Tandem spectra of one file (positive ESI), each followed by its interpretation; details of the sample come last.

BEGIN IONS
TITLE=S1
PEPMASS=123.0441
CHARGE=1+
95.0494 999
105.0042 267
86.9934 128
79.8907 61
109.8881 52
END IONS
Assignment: Ion C7H7O2+, likely [M+H]+ of C7H6O2; structure open. (p = 0.92). Observed at 157 s.
Candidates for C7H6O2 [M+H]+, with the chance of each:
  4-hydroxybenzaldehyde, O=Cc1ccc(O)cc1 (0.30)
  something else (0.70)
Peak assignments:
  95.0494 C6H7O+ (loss of CO)

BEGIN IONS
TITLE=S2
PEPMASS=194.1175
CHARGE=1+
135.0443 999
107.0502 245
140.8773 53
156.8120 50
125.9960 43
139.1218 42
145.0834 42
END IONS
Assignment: The ion is C11H16NO2+. (p = 0.99). Observed at 216 s.
Peak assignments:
  107.0502 C7H7O+ (loss of C4H9NO)
  135.0443 C8H7O2+ (loss of C3H9N)

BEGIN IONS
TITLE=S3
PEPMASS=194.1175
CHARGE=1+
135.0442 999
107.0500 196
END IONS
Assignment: The ion is C11H16NO2+. (p = 0.99). Observed at 239 s.
Peak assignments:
  107.0500 C7H7O+ (loss of C4H9NO)
  135.0442 C8H7O2+ (loss of C3H9N)

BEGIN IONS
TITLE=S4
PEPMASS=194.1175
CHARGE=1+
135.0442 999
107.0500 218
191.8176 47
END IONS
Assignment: The ion is C11H16NO2+. (p = 0.99). Observed at 250 s.
Peak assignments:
  107.0500 C7H7O+ (loss of C4H9NO)
  135.0442 C8H7O2+ (loss of C3H9N)

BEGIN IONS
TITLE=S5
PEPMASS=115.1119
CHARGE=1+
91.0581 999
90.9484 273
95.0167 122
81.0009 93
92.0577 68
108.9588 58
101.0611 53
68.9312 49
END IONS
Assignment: Not annotated. Observed at 195 s.

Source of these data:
Acquired on: Thermo Fusion
Run type: standard
Material: metabolite standards
Study: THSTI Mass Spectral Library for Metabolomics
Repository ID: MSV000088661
